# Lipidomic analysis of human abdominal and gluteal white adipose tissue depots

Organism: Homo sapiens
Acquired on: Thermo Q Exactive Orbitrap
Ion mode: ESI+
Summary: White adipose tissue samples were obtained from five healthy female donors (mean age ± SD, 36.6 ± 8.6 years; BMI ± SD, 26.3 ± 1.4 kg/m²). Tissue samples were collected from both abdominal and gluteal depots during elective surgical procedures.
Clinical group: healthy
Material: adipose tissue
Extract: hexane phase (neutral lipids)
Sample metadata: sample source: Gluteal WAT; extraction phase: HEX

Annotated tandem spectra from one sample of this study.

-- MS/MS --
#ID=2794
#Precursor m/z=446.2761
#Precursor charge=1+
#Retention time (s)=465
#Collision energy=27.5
55.0551 : 13 "C4H7+", 71.0499 : 15 "C4H7O+", 83.0863 : 47 "C6H11+", 89.0604 : 8 "C4H9O2+", 95.0862 : 6 "C7H11+", 96.9632 : 12,
101.0603 : 21 "C5H9O2+", 103.0396 : 8 "C4H7O3+", 111.0445 : 34 "C6H7O2+", 129.0550 : 100 "C6H9O3+", 133.0864 : 8 "C6H13O3+", 141.0915 : 14 "C8H13O2+",
147.0655 : 73 "C6H11O4+", 164.9211 : 14, 171.1018 : 21 "C9H15O3+", 175.1124 : 6 "C12H15O+", 183.1019 : 34 "C10H15O3+", 189.1126 : 9 "C9H17O4+",
201.1125 : 66 "C10H17O4+", 211.1331 : 58 "C12H19O3+", 224.8768 : 9, 229.1438 : 56 "C12H21O4+", 271.1912 : 17 "C15H27O4+", 283.1913 : 18 "C16H27O4+",
289.2013 : 10 "C15H29O5+", 313.2739 : 7, 339.1806 : 12, 429.2491 : 16 "C22H37O8+ (loss of NH3)"
Annotation: Likely formula C22H36O8 ([M+NH4]+, ion C22H40NO8+). Confidence 0.91.
Chance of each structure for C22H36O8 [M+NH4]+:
O=C1CCCCC(=O)OCCCCOC(=O)CCCCC(=O)OCCCCCCO1 (in silico) 0.09
CC1(C)COC(=O)CCCCC(=O)OCC(C)(C)COC(=O)CCCCC(=O)OC1 0.04
O=C1CCCCCCC(=O)OCCCCOC(=O)CCCCC(=O)OCCCCO1 (in silico) 0.03
other 0.84

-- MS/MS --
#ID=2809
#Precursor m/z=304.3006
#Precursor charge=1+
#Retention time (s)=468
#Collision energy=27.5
57.0706 : 1, 58.0660 : 7 "C3H8N+", 59.0501 : 1, 69.0705 : 1, 82.0658 : 1, 82.9456 : 1,
88.1105 : 1, 90.9772 : 2, 91.0549 : 25 "C7H7+", 96.9624 : 3, 96.9659 : 2, 107.9673 : 1,
111.1171 : 2 "C8H15+", 113.0600 : 1, 116.8831 : 1, 164.9209 : 1, 182.1180 : 11, 212.2376 : 21 "C14H30N+ (loss of C7H8)",
304.3004 : 100 "C21H38N+ (precursor)"
Annotation: Benzododecinium, CCCCCCCCCCCC[N+](C)(C)Cc1ccccc1 or a close isomer (C21H38N, [M]+). Confidence 0.99.
Chance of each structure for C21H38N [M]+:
Benzododecinium, CCCCCCCCCCCC[N+](C)(C)Cc1ccccc1 0.99
other 0.01

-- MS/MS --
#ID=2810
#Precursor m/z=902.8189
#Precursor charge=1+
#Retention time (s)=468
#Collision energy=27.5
67.0551 : 13 "C5H7+", 67.0596 : 4, 69.0707 : 16 "C5H9+", 71.0864 : 4 "C5H11+", 81.0706 : 26 "C6H9+", 83.0862 : 19 "C6H11+",
85.1018 : 2, 93.0705 : 5 "C7H9+", 95.0861 : 29 "C7H11+", 96.9638 : 4, 97.1017 : 16 "C7H13+", 107.0861 : 6 "C8H11+",
109.1017 : 16 "C8H13+", 111.1173 : 8 "C8H15+", 121.1016 : 17, 123.1173 : 8, 135.1171 : 17, 137.1328 : 3,
149.1328 : 7, 151.1485 : 4 "C11H19+", 153.1275 : 3, 163.1482 : 5 "C12H19+", 165.1640 : 3, 247.2424 : 7 "C18H31+",
265.2531 : 19 "C18H33O+", 339.2902 : 7 "C21H39O3+", 603.5356 : 100 "C39H71O4+", 605.5480 : 4
Annotation: [M+NH4]+ of TG 54:3, C57H104O6 (rule-based lipid annotation).

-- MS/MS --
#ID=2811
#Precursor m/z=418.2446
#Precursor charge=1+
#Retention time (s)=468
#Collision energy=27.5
55.0550 : 5 "C4H7+", 80.9486 : 7, 81.0706 : 2, 83.0498 : 2, 87.0447 : 8 "C4H7O2+", 89.0604 : 7 "C4H9O2+",
95.0860 : 2, 96.9622 : 3, 96.9651 : 3, 101.0603 : 6 "C5H9O2+", 107.9674 : 2, 109.1014 : 3,
111.0446 : 12 "C6H7O2+", 129.0550 : 42 "C6H9O3+", 133.0863 : 7 "C6H13O3+", 135.1172 : 6, 147.0655 : 29 "C6H11O4+", 164.9211 : 2,
171.1016 : 8 "C9H15O3+", 183.1020 : 26 "C10H15O3+", 189.1123 : 3, 201.1125 : 100 "C10H17O4+", 231.1589 : 2, 255.1590 : 8,
261.1706 : 5 "C13H25O5+", 329.1603 : 5 "C16H25O7+ (loss of C4H11NO)", 358.1510 : 3, 401.2182 : 9 "C20H33O8+ (loss of NH3)"
Annotation: Composition C20H36NO8+; not identified further. Confidence 1.00.

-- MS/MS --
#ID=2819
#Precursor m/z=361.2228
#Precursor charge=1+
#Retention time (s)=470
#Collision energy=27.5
57.0707 : 3 "C4H9+", 129.0186 : 100 "C5H5O4+", 139.0029 : 2, 157.0135 : 7 "C6H5O5+", 185.0813 : 45 "C9H13O4+", 189.0761 : 4,
245.1388 : 7
Annotation: Tributyl citrate, C18H32O7, [M+H]+, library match (level 2). SMILES CCCCOC(=O)CC(O)(CC(=O)OCCCC)C(=O)OCCCC

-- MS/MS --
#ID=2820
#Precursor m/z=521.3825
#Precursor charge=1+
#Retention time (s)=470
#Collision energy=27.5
57.0708 : 40 "C4H9+", 57.9314 : 4, 67.0550 : 5 "C5H7+", 71.0863 : 11 "C5H11+", 81.0706 : 10 "C6H9+", 83.0863 : 3,
85.1019 : 6 "C6H13+", 89.0603 : 4, 95.0862 : 11 "C7H11+", 96.9639 : 13, 109.1017 : 11 "C8H13+", 127.1122 : 46 "C8H15O+",
137.1329 : 3, 145.1227 : 14 "C8H17O2+", 155.1434 : 19 "C10H19O+", 164.9212 : 4, 173.1539 : 5 "C10H21O2+", 205.1804 : 4,
232.9081 : 7, 233.2119 : 2, 327.2535 : 50 "C19H35O4+", 349.2354 : 25 "C19H34NaO4+", 355.2617 : 3, 355.2849 : 90,
355.3077 : 3, 377.2668 : 47 "C21H38NaO4+", 385.1786 : 10, 521.3826 : 100 "C29H54NaO6+ (precursor)"
Annotation: Likely formula C29H54O6 ([M+Na]+, ion C29H54NaO6+). Class: Glycerolipids. Confidence 0.99.

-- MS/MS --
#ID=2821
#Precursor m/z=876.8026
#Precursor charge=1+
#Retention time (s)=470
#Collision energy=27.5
67.0550 : 13 "C5H7+", 69.0707 : 19 "C5H9+", 71.0863 : 14 "C5H11+", 81.0706 : 27 "C6H9+", 83.0862 : 28 "C6H11+", 85.1018 : 11 "C6H13+",
93.0705 : 4 "C7H9+", 95.0861 : 35 "C7H11+", 97.1018 : 20 "C7H13+", 107.0860 : 3, 109.1017 : 23 "C8H13+", 111.1173 : 11 "C8H15+",
121.1016 : 15, 123.1172 : 11, 135.1172 : 15, 137.1328 : 6, 149.1328 : 7, 151.1484 : 4 "C11H19+",
163.1485 : 3, 165.1640 : 4, 239.2373 : 5 "C16H31O+", 247.2426 : 6 "C18H31+", 265.2531 : 24 "C18H33O+", 313.2740 : 3,
339.2901 : 4, 575.5042 : 4, 577.5200 : 100 "C37H69O4+", 603.5356 : 50 "C39H71O4+"
Annotation: Lipid: TG 52:2 (C55H102O6, [M+NH4]+).

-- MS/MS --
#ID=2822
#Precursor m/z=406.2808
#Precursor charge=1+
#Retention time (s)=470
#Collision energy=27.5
57.0708 : 7 "C4H9+", 61.0613 : 4, 80.9486 : 10, 96.9619 : 10, 96.9653 : 22, 107.9674 : 8,
129.0186 : 61 "C5H5O4+", 135.0031 : 10, 137.8394 : 6, 157.0137 : 5 "C6H5O5+", 164.9211 : 9, 178.1244 : 5 "C11H16NO+",
185.0813 : 100 "C9H13O4+", 212.1186 : 22, 227.1289 : 5, 228.1120 : 5, 245.1391 : 21 "C12H21O5+", 259.1541 : 6,
276.9502 : 6
Annotation: Likely formula C20H36O7 ([M+NH4]+, ion C20H40NO7+). Confidence 0.93.
Chance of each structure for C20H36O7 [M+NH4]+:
CCCCCCOC(=O)C(O)(CC(=O)OCCCC)CC(=O)OCCCC 0.20
CCCCCCOC(=O)CC(O)(CC(=O)OCCCC)C(=O)OCCCC (in silico) 0.12
other 0.68

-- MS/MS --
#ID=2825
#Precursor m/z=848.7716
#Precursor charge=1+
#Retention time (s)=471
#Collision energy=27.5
67.0551 : 16 "C5H7+", 69.0707 : 21 "C5H9+", 71.0863 : 23 "C5H11+", 81.0706 : 41 "C6H9+", 83.0862 : 31 "C6H11+", 85.1018 : 14 "C6H13+",
93.0705 : 6 "C7H9+", 95.0862 : 50 "C7H11+", 96.9640 : 8, 97.1018 : 25 "C7H13+", 107.0860 : 6 "C8H11+", 109.1017 : 31 "C8H13+",
111.1174 : 16 "C8H15+", 121.1016 : 23, 123.1173 : 18, 135.1172 : 23, 137.1327 : 11, 149.1328 : 11,
151.1485 : 6 "C11H19+", 237.2216 : 12 "C16H29O+", 239.2376 : 5 "C16H31O+", 247.2423 : 5 "C18H31+", 265.2531 : 19 "C18H33O+", 549.4888 : 100 "C35H65O4+",
551.5056 : 7 "C35H67O4+", 575.5046 : 65 "C37H67O4+", 577.5204 : 45 "C37H69O4+", 603.5350 : 18
Annotation: Level 3: TG 50:2 | C53H98O6 | [M+NH4]+.

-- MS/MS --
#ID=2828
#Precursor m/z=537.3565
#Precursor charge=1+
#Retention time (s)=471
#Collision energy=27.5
57.0707 : 100 "C4H9+", 71.0863 : 47 "C5H11+", 80.9486 : 41, 81.0706 : 45 "C6H9+", 83.0862 : 44 "C6H11+", 85.1019 : 55 "C6H13+",
89.0603 : 32, 95.0861 : 52 "C7H11+", 96.9627 : 53, 97.1017 : 40 "C7H13+", 109.0470 : 29, 111.1173 : 36 "C8H15+",
113.9066 : 28, 133.0865 : 57, 135.0032 : 42, 180.8952 : 30, 202.2381 : 25, 248.8835 : 38,
261.0462 : 32, 282.2792 : 31, 307.9402 : 33, 343.1324 : 60, 425.1774 : 46
Annotation: Ion formula probably C29H54KO6+.

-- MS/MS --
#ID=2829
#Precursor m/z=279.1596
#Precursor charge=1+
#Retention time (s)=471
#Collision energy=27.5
57.0708 : 20 "C4H9+", 67.0551 : 6 "C5H7+", 69.0707 : 3, 71.0864 : 7 "C5H11+", 80.9486 : 36, 81.0707 : 8 "C6H9+",
83.0862 : 3, 87.0447 : 6 "C4H7O2+", 90.9773 : 5, 93.0705 : 4, 95.0861 : 8 "C7H11+", 101.0602 : 6 "C5H9O2+",
107.0859 : 5 "C8H11+", 109.1016 : 6 "C8H13+", 121.1016 : 6, 123.1173 : 3, 135.0808 : 2, 135.1173 : 4,
149.0237 : 100 "C8H5O3+", 149.0966 : 3, 164.9210 : 6, 167.0343 : 6 "C8H7O4+", 191.0707 : 17 "C11H11O3+ (loss of C5H12O)", 209.0812 : 22 "C11H13O4+ (loss of C5H10)",
219.2110 : 3, 261.2226 : 4
Annotation: Likely formula C16H22O4 ([M+H]+, ion C16H23O4+). Class: Benzene and substituted derivatives. Confidence 0.95.
Chance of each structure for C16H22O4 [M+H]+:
2-O-pentan-2-yl 1-O-propyl benzene-1,2-dicarboxylate, CCCOC(=O)c1ccccc1C(=O)OC(C)CCC 0.06
Dibutyl phthalate, CCCCOC(=O)c1ccccc1C(=O)OCCCC 0.04
Diisobutyl phthalate, CC(C)COC(=O)c1ccccc1C(=O)OCC(C)C 0.03
other 0.87

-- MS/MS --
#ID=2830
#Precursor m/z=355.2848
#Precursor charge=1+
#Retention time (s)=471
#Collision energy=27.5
57.0708 : 100 "C4H9+", 59.0501 : 3, 67.0551 : 15 "C5H7+", 69.0707 : 8 "C5H9+", 71.0864 : 43 "C5H11+", 81.0706 : 29 "C6H9+",
82.9456 : 7, 83.0863 : 12 "C6H11+", 85.1019 : 23 "C6H13+", 90.9773 : 7, 91.0579 : 5, 95.0862 : 36 "C7H11+",
97.1018 : 5 "C7H13+", 103.0759 : 4 "C5H11O2+", 109.1017 : 20 "C8H13+", 121.1018 : 3, 123.1175 : 3, 127.1122 : 33 "C8H15O+",
133.1018 : 3, 137.1328 : 6, 145.1226 : 16 "C8H17O2+", 155.1434 : 19 "C10H19O+", 158.9647 : 3, 173.1540 : 8 "C10H21O2+",
205.1808 : 3, 233.2121 : 3, 285.0113 : 2, 355.2846 : 21 "C21H39O4+ (precursor)"
Annotation: Composition C21H39O4+; not identified further. Possibly formed in the source. Confidence 0.98.
